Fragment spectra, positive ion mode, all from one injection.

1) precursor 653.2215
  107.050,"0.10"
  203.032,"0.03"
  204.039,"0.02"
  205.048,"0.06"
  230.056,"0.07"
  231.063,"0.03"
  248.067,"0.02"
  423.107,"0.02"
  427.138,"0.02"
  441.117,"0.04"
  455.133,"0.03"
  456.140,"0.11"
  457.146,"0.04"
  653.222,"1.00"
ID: C32H38NaO13+; most likely C32H38O13 as [M+Na]+. No structure assigned. Class: Furanoid lignans. Observed at 768 s.
Fragment ions: m/z 653.222 C32H38NaO13+ precursor | m/z 456.140 C22H25NaO9+• | m/z 455.133 C22H24NaO9+ | m/z 441.117 C21H22NaO9+ | m/z 427.138 C21H24NaO8+ | m/z 423.107 C21H20NaO8+ | m/z 248.067 C11H13NaO5+• | m/z 231.063 C11H12NaO4+ | m/z 230.056 C11H11NaO4+• | m/z 205.048 C9H10NaO4+ | m/z 203.032 C9H8NaO4+ | m/z 107.050 C7H7O+
Ranked candidates for C32H38O13 [M+Na]+: COc1cc(C(O)C(CO)Oc2c(OC)cc(C3OCC(C(=O)c4cc(OC)c(O)c(OC)c4)C3CO)cc2OC)ccc1O (0.18) | other (0.82)

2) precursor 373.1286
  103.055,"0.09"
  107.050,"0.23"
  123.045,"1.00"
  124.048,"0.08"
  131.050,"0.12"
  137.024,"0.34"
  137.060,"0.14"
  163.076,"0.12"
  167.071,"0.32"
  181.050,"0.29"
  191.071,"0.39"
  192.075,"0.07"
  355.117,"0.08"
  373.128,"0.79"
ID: Tentative composition C20H21O7+. Observed at 770 s.
Fragment ions: m/z 373.128 C20H21O7+ precursor | m/z 191.071 C11H11O3+ | m/z 181.050 C9H9O4+ | m/z 167.071 C9H11O3+ | m/z 163.076 C10H11O2+ | m/z 137.060 C8H9O2+ | m/z 137.024 C7H5O3+ | m/z 131.050 C9H7O+ | m/z 123.045 C7H7O2+ | m/z 107.050 C7H7O+ | m/z 103.055 C8H7+

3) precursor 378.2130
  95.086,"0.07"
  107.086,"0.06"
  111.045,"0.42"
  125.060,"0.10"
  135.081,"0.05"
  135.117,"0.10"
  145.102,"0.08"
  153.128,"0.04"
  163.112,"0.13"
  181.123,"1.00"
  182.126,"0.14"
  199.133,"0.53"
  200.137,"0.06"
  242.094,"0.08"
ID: C17H32NO8+; most likely C17H28O8 as [M+NH4]+. No structure assigned. Observed at 770 s.
Fragment ions: m/z 199.133 C11H19O3+ | m/z 181.123 C11H17O2+ | m/z 163.112 C11H15O+ | m/z 153.128 C10H17O+ | m/z 145.102 C11H13+ | m/z 135.117 C10H15+ | m/z 135.081 C9H11O+ | m/z 125.060 C7H9O2+ | m/z 111.045 C6H7O2+ | m/z 107.086 C8H11+ | m/z 95.086 C7H11+

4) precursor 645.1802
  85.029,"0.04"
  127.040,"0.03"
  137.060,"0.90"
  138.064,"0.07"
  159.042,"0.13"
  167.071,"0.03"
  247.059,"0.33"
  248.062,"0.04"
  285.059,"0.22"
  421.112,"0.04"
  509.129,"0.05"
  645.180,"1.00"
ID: C29H34NaO15+; most likely C29H34O15 as [M+Na]+. No structure assigned. Observed at 771 s.
Fragment ions: m/z 645.180 C29H34NaO15+ precursor | m/z 509.129 C21H26NaO13+ | m/z 421.112 C18H22NaO10+ | m/z 285.059 C10H14NaO8+ | m/z 247.059 C11H12NaO5+ | m/z 159.042 C8H8NaO2+ | m/z 137.060 C8H9O2+ | m/z 85.029 C4H5O2+

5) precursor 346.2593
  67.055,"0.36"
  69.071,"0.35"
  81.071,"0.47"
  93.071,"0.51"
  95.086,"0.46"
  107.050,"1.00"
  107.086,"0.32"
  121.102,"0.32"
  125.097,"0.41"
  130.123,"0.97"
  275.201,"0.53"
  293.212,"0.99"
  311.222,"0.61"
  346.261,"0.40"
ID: Composition C18H36NO5+; not identified further. Observed at 773 s.
Fragment ions: m/z 346.261 C18H36NO5+ precursor | m/z 311.222 C18H31O4+ loss of H2O + NH3 | m/z 293.212 C18H29O3+ loss of 2 H2O + NH3 | m/z 275.201 C18H27O2+ loss of H9NO3 | m/z 125.097 C8H13O+ | m/z 121.102 C9H13+ | m/z 107.086 C8H11+ | m/z 107.050 C7H7O+ | m/z 95.086 C7H11+ | m/z 93.071 C7H9+ | m/z 81.071 C6H9+ | m/z 69.071 C5H9+ | m/z 67.055 C5H7+

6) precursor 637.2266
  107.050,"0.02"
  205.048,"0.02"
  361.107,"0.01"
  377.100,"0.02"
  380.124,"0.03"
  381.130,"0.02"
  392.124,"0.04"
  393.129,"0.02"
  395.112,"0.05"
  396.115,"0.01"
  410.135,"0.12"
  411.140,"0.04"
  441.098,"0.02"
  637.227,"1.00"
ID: C32H38NaO12+; most likely C32H38O12 as [M+Na]+. No structure assigned. Observed at 774 s.
Fragment ions: m/z 637.227 C32H38NaO12+ precursor | m/z 410.135 C21H23NaO7+• | m/z 395.112 C20H20NaO7+ | m/z 392.124 C21H21NaO6+• | m/z 380.124 C20H21NaO6+• | m/z 361.107 C20H18NaO5+ | m/z 205.048 C9H10NaO4+ | m/z 107.050 C7H7O+
Ranked candidates for C32H38O12 [M+Na]+: COc1cc(C(O)C(CO)Oc2c(OC)cc(C3Oc4c(OC)cc(C=CCO)cc4C3CO)cc2OC)cc(OC)c1O (in silico) (0.19) | other (0.81)

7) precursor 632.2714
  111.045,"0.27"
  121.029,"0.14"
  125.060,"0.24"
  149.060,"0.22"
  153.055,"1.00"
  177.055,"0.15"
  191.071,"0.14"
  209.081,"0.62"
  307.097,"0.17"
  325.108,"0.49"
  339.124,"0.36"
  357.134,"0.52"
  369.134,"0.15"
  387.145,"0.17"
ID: C32H42NO12+; most likely C32H38O12 as [M+NH4]+. No structure assigned. Observed at 774 s.
Fragment ions: m/z 387.145 C21H23O7+ | m/z 369.134 C21H21O6+ | m/z 357.134 C20H21O6+ | m/z 339.124 C20H19O5+ | m/z 325.108 C19H17O5+ | m/z 307.097 C19H15O4+ | m/z 209.081 C11H13O4+ | m/z 191.071 C11H11O3+ | m/z 177.055 C10H9O3+ | m/z 153.055 C8H9O3+ | m/z 149.060 C9H9O2+ | m/z 125.060 C7H9O2+ | m/z 121.029 C7H5O2+ | m/z 111.045 C6H7O2+
Ranked candidates for C32H38O12 [M+NH4]+: buddlenol C, COc1cc(C(O)C(CO)Oc2c(OC)cc(C3OCC4C(c5cc(OC)c(O)c(OC)c5)OCC34)cc2OC)ccc1O (0.10) | other (0.90)

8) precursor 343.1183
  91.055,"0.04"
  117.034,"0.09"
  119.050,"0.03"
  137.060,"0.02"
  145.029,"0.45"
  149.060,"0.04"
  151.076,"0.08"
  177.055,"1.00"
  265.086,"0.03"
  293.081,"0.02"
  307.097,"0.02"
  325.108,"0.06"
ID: C19H19O6+; most likely C19H18O6 as [M+H]+. No structure assigned. Observed at 775 s.
Fragment ions: m/z 325.108 C19H17O5+ loss of H2O | m/z 177.055 C10H9O3+ | m/z 151.076 C9H11O2+ | m/z 145.029 C9H5O2+ | m/z 117.034 C8H5O+

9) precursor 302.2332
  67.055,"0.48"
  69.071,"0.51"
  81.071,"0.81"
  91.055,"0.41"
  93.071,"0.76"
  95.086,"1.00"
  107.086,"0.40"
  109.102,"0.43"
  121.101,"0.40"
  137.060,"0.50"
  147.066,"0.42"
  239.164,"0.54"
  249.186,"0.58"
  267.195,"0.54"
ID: C16H32NO4+; most likely C16H28O4 as [M+NH4]+. No structure assigned. Observed at 776 s.
Fragment ions: m/z 249.186 C16H25O2+ loss of 2 H2O + NH3 | m/z 239.164 C14H23O3+ loss of C2H9NO | m/z 147.066 C6H11O4+ | m/z 137.060 C8H9O2+ | m/z 121.101 C9H13+ | m/z 109.102 C8H13+ | m/z 107.086 C8H11+ | m/z 95.086 C7H11+ | m/z 93.071 C7H9+ | m/z 91.055 C7H7+ | m/z 81.071 C6H9+ | m/z 69.071 C5H9+ | m/z 67.055 C5H7+

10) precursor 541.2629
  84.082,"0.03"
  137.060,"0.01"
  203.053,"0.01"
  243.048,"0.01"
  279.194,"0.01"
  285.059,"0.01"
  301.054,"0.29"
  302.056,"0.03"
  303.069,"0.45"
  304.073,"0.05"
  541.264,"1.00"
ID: C25H42NaO11+; most likely C25H42O11 as [M+Na]+. No structure assigned. Observed at 777 s.
Fragment ions: m/z 541.264 C25H42NaO11+ precursor | m/z 303.069 C10H16NaO9+ | m/z 301.054 C10H14NaO9+

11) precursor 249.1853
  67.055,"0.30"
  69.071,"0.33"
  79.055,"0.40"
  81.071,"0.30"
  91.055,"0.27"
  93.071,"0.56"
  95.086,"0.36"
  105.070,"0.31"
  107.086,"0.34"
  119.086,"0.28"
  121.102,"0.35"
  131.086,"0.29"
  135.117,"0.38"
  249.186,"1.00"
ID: Composition C16H25O2+; not identified further. Co-elutes with scan 9, which gives this ion as a fragment: possibly formed in the source. Observed at 778 s.
Fragment ions: m/z 249.186 C16H25O2+ precursor | m/z 135.117 C10H15+ | m/z 131.086 C10H11+ | m/z 121.102 C9H13+ | m/z 119.086 C9H11+ | m/z 107.086 C8H11+ | m/z 105.070 C8H9+ | m/z 95.086 C7H11+ | m/z 93.071 C7H9+ | m/z 91.055 C7H7+ | m/z 81.071 C6H9+ | m/z 79.055 C6H7+ | m/z 69.071 C5H9+ | m/z 67.055 C5H7+

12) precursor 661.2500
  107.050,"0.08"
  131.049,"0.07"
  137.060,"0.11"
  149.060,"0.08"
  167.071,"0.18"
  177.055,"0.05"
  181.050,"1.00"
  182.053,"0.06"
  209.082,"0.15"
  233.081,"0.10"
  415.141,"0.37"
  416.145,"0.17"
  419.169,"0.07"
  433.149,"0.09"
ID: C33H41O14+; most likely C33H40O14 as [M+H]+. No structure assigned. Observed at 778 s.
Fragment ions: m/z 415.141 C22H23O8+ | m/z 233.081 C13H13O4+ | m/z 209.082 C11H13O4+ | m/z 181.050 C9H9O4+ | m/z 177.055 C10H9O3+ | m/z 167.071 C9H11O3+ | m/z 149.060 C9H9O2+ | m/z 137.060 C8H9O2+ | m/z 131.049 C9H7O+ | m/z 107.050 C7H7O+

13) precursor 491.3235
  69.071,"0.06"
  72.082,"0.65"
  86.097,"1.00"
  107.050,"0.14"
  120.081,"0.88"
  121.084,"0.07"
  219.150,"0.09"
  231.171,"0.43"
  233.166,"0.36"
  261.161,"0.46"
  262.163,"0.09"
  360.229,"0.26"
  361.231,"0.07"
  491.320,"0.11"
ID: C26H43N4O5+; most likely C26H42N4O5 as [M+H]+. No structure assigned. Observed at 779 s.
Fragment ions: m/z 491.320 C26H43N4O5+ precursor | m/z 360.229 C20H30N3O3+ | m/z 261.161 C15H21N2O2+ | m/z 233.166 C14H21N2O+ | m/z 231.171 C11H23N2O3+ | m/z 219.150 C13H19N2O+ | m/z 120.081 C8H10N+ | m/z 107.050 C7H7O+ | m/z 86.097 C5H12N+ | m/z 72.082 C4H10N+ | m/z 69.071 C5H9+

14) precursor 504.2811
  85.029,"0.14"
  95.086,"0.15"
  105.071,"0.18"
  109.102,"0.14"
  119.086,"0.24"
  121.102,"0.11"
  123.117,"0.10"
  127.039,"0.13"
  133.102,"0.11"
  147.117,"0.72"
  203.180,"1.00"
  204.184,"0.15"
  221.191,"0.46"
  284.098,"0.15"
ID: C24H42NO10+; most likely C24H38O10 as [M+NH4]+. No structure assigned. Class: Prenol lipids. Observed at 780 s.
Fragment ions: m/z 221.191 C15H25O+ | m/z 203.180 C15H23+ | m/z 147.117 C11H15+ | m/z 133.102 C10H13+ | m/z 127.039 C6H7O3+ | m/z 123.117 C9H15+ | m/z 121.102 C9H13+ | m/z 119.086 C9H11+ | m/z 109.102 C8H13+ | m/z 105.071 C8H9+ | m/z 95.086 C7H11+ | m/z 85.029 C4H5O2+

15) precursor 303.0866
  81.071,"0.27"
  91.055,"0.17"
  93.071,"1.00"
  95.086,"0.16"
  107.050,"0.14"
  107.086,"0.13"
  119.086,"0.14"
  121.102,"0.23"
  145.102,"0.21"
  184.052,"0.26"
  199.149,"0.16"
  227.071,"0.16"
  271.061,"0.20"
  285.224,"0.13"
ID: C16H15O6+; most likely C16H14O6 as [M+H]+. No structure assigned. Observed at 781 s.
Fragment ions: m/z 271.061 C15H11O5+ loss of CH4O | m/z 227.071 C14H11O3+ loss of C2H4O3 | m/z 184.052 C12H8O2+• | m/z 119.086 C9H11+ | m/z 107.086 C8H11+ | m/z 107.050 C7H7O+ | m/z 93.071 C7H9+ | m/z 91.055 C7H7+ | m/z 81.071 C6H9+

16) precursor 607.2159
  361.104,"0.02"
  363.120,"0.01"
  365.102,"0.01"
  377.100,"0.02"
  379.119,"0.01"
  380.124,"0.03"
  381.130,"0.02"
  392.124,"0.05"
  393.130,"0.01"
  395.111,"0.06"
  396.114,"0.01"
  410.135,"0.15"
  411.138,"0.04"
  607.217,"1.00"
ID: C31H36NaO11+; most likely C31H36O11 as [M+Na]+. No structure assigned. Observed at 784 s.
Fragment ions: m/z 607.217 C31H36NaO11+ precursor | m/z 410.135 C21H23NaO7+• | m/z 395.111 C20H20NaO7+ | m/z 392.124 C21H21NaO6+• | m/z 380.124 C20H21NaO6+• | m/z 379.119 C22H19O6+ | m/z 365.102 C19H18NaO6+
Ranked candidates for C31H36O11 [M+Na]+: buddlenol B, COc1cc(C(O)C(CO)Oc2c(OC)cc(C3Oc4c(OC)cc(C=CCO)cc4C3CO)cc2OC)ccc1O (0.47) | other (0.53)

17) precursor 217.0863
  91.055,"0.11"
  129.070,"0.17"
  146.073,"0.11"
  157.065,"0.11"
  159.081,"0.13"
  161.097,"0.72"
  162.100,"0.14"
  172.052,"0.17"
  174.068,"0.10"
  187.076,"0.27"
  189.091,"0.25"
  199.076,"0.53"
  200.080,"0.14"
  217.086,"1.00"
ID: Composition C13H13O3+; not identified further. Observed at 784 s.
Fragment ions: m/z 217.086 C13H13O3+ precursor | m/z 199.076 C13H11O2+ loss of H2O | m/z 189.091 C12H13O2+ loss of CO | m/z 187.076 C12H11O2+ loss of CH2O | m/z 174.068 C11H10O2+• | m/z 172.052 C11H8O2+• | m/z 161.097 C11H13O+ loss of C2O2 | m/z 159.081 C11H11O+ loss of C2H2O2 | m/z 157.065 C11H9O+ loss of C2H4O2 | m/z 146.073 C10H10O+• | m/z 129.070 C10H9+ loss of C3H4O3 | m/z 91.055 C7H7+

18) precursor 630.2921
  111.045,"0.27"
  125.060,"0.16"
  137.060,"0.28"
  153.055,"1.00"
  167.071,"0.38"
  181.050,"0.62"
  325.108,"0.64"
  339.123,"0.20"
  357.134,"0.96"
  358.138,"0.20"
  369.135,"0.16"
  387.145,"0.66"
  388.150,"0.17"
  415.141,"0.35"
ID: C33H44NO11+; most likely C33H40O11 as [M+NH4]+. No structure assigned. Observed at 784 s.
Fragment ions: m/z 415.141 C22H23O8+ | m/z 387.145 C21H23O7+ | m/z 369.135 C21H21O6+ | m/z 357.134 C20H21O6+ | m/z 325.108 C19H17O5+ | m/z 181.050 C9H9O4+ | m/z 167.071 C9H11O3+ | m/z 153.055 C8H9O3+ | m/z 137.060 C8H9O2+ | m/z 125.060 C7H9O2+ | m/z 111.045 C6H7O2+

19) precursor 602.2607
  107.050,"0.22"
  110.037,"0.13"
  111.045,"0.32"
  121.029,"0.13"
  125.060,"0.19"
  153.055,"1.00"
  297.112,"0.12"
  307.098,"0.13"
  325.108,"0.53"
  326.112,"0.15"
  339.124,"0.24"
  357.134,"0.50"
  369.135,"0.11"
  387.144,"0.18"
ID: C31H40NO11+; most likely C31H36O11 as [M+NH4]+. No structure assigned. Observed at 785 s.
Fragment ions: m/z 369.135 C21H21O6+ | m/z 357.134 C20H21O6+ | m/z 339.124 C20H19O5+ | m/z 325.108 C19H17O5+ | m/z 307.098 C19H15O4+ | m/z 153.055 C8H9O3+ | m/z 125.060 C7H9O2+ | m/z 121.029 C7H5O2+ | m/z 111.045 C6H7O2+ | m/z 110.037 C6H6O2+• | m/z 107.050 C7H7O+
Ranked candidates for C31H36O11 [M+NH4]+: buddlenol B, COc1cc(C(O)C(CO)Oc2c(OC)cc(C3Oc4c(OC)cc(C=CCO)cc4C3CO)cc2OC)ccc1O (0.19) | COC1=CC2(C=C(OC)C1=O)C(CO)C(c1ccc(O)c(OC)c1)OC2C(CO)Oc1ccc(C=CCO)cc1OC (0.04) | Hedyotol C, COc1cc(C(O)C(CO)Oc2c(OC)cc(C3OCC4C(c5ccc(O)c(OC)c5)OCC34)cc2OC)ccc1O (0.04) | other (0.73)

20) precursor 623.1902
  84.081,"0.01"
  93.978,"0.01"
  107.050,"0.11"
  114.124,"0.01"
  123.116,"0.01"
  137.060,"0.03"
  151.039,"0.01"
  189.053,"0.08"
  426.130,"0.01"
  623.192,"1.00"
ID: C31H36KO11+; most likely C31H36O11 as [M+K]+. No structure assigned. Another ion of the same compound would help confirm this. Observed at 785 s.
Fragment ions: m/z 623.192 C31H36KO11+ precursor | m/z 189.053 C6H14KO4+ | m/z 151.039 C8H7O3+ | m/z 137.060 C8H9O2+ | m/z 107.050 C7H7O+

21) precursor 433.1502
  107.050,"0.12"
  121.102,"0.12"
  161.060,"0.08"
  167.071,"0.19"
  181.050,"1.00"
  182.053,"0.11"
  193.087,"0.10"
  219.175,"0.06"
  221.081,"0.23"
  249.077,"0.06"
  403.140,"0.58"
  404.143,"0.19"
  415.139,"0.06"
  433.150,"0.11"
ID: C22H25O9+; most likely C22H24O9 as [M+H]+. No structure assigned. Observed at 785 s.
Fragment ions: m/z 433.150 C22H25O9+ precursor | m/z 403.140 C21H23O8+ loss of CH2O | m/z 249.077 C13H13O5+ | m/z 221.081 C12H13O4+ | m/z 193.087 C11H13O3+ | m/z 181.050 C9H9O4+ | m/z 167.071 C9H11O3+ | m/z 161.060 C10H9O2+ | m/z 121.102 C9H13+ | m/z 107.050 C7H7O+
Ranked candidates for C22H24O9 [M+H]+: C=C(C(=O)c1cc(OC)c(O)c(OC)c1)C(CO)C(=O)c1cc(OC)c(O)c(OC)c1 (0.18) | COc1cc(C2OC(=O)C3C(c4cc(OC)c(O)c(OC)c4)OCC23)cc(OC)c1O (in silico) (0.09) | other (0.73)

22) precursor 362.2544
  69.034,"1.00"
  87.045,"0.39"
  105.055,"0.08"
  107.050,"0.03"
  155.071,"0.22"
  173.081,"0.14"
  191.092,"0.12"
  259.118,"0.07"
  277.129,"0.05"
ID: Composition C18H36NO6+; not identified further. Observed at 787 s.
Fragment ions: m/z 191.092 C8H15O5+ | m/z 173.081 C8H13O4+ | m/z 155.071 C8H11O3+ | m/z 105.055 C4H9O3+ | m/z 87.045 C4H7O2+ | m/z 69.034 C4H5O+

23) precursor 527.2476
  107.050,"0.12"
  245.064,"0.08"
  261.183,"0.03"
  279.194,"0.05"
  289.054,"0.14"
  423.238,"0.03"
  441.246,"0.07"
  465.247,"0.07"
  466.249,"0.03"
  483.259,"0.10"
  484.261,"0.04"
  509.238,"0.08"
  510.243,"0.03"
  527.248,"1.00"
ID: C24H40NaO11+; most likely C24H40O11 as [M+Na]+. No structure assigned. Observed at 787 s.
Fragment ions: m/z 527.248 C24H40NaO11+ precursor | m/z 509.238 C24H38NaO10+ loss of H2O | m/z 483.259 C23H40NaO9+ loss of CO2 | m/z 423.238 C21H36NaO7+ | m/z 289.054 C9H14NaO9+ | m/z 279.194 C15H28NaO3+ | m/z 261.183 C15H26NaO2+ | m/z 245.064 C8H14NaO7+ | m/z 107.050 C7H7O+

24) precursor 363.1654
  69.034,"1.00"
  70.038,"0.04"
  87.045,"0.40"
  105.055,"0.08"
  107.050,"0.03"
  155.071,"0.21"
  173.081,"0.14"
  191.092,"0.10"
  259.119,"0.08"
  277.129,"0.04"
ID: Composition C16H27O9+; not identified further. Class: Carboxylic acids and derivatives. Observed at 787 s.
Fragment ions: m/z 277.129 C12H21O7+ loss of C4H6O2 | m/z 259.119 C12H19O6+ | m/z 191.092 C8H15O5+ | m/z 173.081 C8H13O4+ | m/z 155.071 C8H11O3+ | m/z 105.055 C4H9O3+ | m/z 87.045 C4H7O2+ | m/z 69.034 C4H5O+

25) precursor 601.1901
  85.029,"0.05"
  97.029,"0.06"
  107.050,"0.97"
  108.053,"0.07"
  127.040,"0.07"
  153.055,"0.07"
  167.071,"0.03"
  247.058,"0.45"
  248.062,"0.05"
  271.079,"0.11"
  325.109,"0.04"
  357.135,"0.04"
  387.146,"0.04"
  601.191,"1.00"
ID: C28H34NaO13+; most likely C28H34O13 as [M+Na]+. No structure assigned. Observed at 788 s.
Fragment ions: m/z 601.191 C28H34NaO13+ precursor | m/z 325.109 C19H17O5+ | m/z 271.079 C10H16NaO7+ | m/z 247.058 C11H12NaO5+ | m/z 153.055 C8H9O3+ | m/z 127.040 C6H7O3+ | m/z 107.050 C7H7O+ | m/z 97.029 C5H5O2+ | m/z 85.029 C4H5O2+

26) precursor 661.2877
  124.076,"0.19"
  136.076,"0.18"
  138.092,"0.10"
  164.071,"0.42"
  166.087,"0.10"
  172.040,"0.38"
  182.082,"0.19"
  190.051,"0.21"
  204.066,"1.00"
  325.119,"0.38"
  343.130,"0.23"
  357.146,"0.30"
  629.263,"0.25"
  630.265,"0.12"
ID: C35H41N4O9+; most likely C35H40N4O9 as [M+H]+. No structure assigned. Class: Tetrapyrroles and derivatives. Observed at 788 s.
Fragment ions: m/z 629.263 C34H37N4O8+ loss of CH4O | m/z 357.146 C19H21N2O5+ | m/z 343.130 C18H19N2O5+ | m/z 325.119 C18H17N2O4+ | m/z 204.066 C11H10NO3+ | m/z 190.051 C10H8NO3+ | m/z 182.082 C9H12NO3+ | m/z 172.040 C10H6NO2+ | m/z 166.087 C9H12NO2+ | m/z 164.071 C9H10NO2+ | m/z 138.092 C8H12NO+ | m/z 136.076 C8H10NO+ | m/z 124.076 C7H10NO+

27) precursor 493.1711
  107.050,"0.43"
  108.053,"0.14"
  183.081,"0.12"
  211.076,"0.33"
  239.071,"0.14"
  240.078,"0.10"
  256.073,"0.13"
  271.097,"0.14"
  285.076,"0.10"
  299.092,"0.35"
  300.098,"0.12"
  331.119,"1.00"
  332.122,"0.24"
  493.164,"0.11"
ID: Composition C24H29O11+; not identified further. Observed at 788 s.
Fragment ions: m/z 331.119 C18H19O6+ | m/z 299.092 C17H15O5+ | m/z 285.076 C16H13O5+ | m/z 271.097 C16H15O4+ | m/z 256.073 C15H12O4+• | m/z 239.071 C15H11O3+ | m/z 211.076 C14H11O2+ | m/z 183.081 C13H11O+ | m/z 107.050 C7H7O+

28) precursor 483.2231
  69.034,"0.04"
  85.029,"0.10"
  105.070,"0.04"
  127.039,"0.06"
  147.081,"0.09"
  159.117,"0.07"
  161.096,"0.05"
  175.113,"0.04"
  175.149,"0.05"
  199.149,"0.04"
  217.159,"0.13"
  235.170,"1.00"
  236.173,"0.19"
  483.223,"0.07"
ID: Composition C24H35O10+; not identified further. Observed at 790 s.
Fragment ions: m/z 483.223 C24H35O10+ precursor | m/z 235.170 C15H23O2+ | m/z 217.159 C15H21O+ | m/z 175.149 C13H19+ | m/z 175.113 C12H15O+ | m/z 161.096 C11H13O+ | m/z 159.117 C12H15+ | m/z 147.081 C10H11O+ | m/z 127.039 C6H7O3+ | m/z 85.029 C4H5O2+

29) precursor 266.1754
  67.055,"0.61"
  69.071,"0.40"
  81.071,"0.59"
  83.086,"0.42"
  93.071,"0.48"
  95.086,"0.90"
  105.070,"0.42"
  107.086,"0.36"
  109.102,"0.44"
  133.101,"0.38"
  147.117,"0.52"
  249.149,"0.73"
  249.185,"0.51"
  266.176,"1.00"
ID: Composition C15H24NO3+; not identified further. Observed at 792 s.
Fragment ions: m/z 266.176 C15H24NO3+ precursor | m/z 147.117 C11H15+ | m/z 133.101 C10H13+ | m/z 109.102 C8H13+ | m/z 107.086 C8H11+ | m/z 105.070 C8H9+ | m/z 95.086 C7H11+ | m/z 93.071 C7H9+ | m/z 83.086 C6H11+ | m/z 81.071 C6H9+ | m/z 69.071 C5H9+ | m/z 67.055 C5H7+

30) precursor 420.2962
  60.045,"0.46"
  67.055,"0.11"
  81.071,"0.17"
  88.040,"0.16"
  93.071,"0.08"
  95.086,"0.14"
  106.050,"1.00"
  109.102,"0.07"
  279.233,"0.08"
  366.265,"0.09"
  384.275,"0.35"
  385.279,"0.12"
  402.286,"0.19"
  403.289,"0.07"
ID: C21H42NO7+; most likely C21H41NO7 as [M+H]+. No structure assigned. Observed at 794 s.
Fragment ions: m/z 402.286 C21H40NO6+ loss of H2O | m/z 384.275 C21H38NO5+ loss of 2 H2O | m/z 366.265 C21H36NO4+ loss of 3 H2O | m/z 279.233 C18H31O2+ | m/z 109.102 C8H13+ | m/z 106.050 C3H8NO3+ | m/z 95.086 C7H11+ | m/z 93.071 C7H9+ | m/z 88.040 C3H6NO2+ | m/z 81.071 C6H9+ | m/z 67.055 C5H7+ | m/z 60.045 C2H6NO+

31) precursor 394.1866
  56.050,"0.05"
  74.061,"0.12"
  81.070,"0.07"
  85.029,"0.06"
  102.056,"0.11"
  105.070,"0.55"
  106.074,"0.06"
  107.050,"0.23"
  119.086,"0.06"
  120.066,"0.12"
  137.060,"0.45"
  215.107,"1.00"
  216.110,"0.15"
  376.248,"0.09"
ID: C20H28NO7+; most likely C20H24O7 as [M+NH4]+. No structure assigned. Class: Stilbenes. Observed at 794 s.
Fragment ions: m/z 215.107 C14H15O2+ | m/z 137.060 C8H9O2+ | m/z 119.086 C9H11+ | m/z 107.050 C7H7O+ | m/z 105.070 C8H9+ | m/z 85.029 C4H5O2+ | m/z 81.070 C6H9+
Ranked candidates for C20H24O7 [M+NH4]+: OCC1OC(Oc2cc(O)cc(CCc3ccccc3)c2)C(O)C(O)C1O (in silico) (0.14) | OCC1OC(Oc2ccc(CCc3ccccc3)c(O)c2)C(O)C(O)C1O (0.03) | other (0.83)

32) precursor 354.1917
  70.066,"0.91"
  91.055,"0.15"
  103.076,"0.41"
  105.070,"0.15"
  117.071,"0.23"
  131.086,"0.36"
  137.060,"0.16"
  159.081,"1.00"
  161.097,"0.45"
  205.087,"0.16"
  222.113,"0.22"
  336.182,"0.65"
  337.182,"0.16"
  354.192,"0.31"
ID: Composition C18H28NO6+; not identified further. Observed at 796 s.
Fragment ions: m/z 354.192 C18H28NO6+ precursor | m/z 336.182 C18H26NO5+ loss of H2O | m/z 222.113 C12H16NO3+ | m/z 205.087 C12H13O3+ | m/z 161.097 C11H13O+ | m/z 159.081 C11H11O+ | m/z 137.060 C8H9O2+ | m/z 131.086 C10H11+ | m/z 117.071 C9H9+ | m/z 105.070 C8H9+ | m/z 103.076 C5H11O2+ | m/z 91.055 C7H7+ | m/z 70.066 C4H8N+

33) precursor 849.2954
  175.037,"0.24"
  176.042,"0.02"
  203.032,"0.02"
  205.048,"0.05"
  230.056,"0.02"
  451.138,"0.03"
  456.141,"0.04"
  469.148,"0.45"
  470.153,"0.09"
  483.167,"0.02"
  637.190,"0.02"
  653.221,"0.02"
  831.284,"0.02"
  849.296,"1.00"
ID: C42H50NaO17+; most likely C42H50O17 as [M+Na]+. No structure assigned. Observed at 796 s.
Fragment ions: m/z 849.296 C42H50NaO17+ precursor | m/z 469.148 C23H26NaO9+ | m/z 451.138 C23H24NaO8+ | m/z 205.048 C9H10NaO4+ | m/z 175.037 C8H8NaO3+

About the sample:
Organism: Cyrtopodium glutiniferum
Mass spectrometer: Q Exactive Plus
Preparation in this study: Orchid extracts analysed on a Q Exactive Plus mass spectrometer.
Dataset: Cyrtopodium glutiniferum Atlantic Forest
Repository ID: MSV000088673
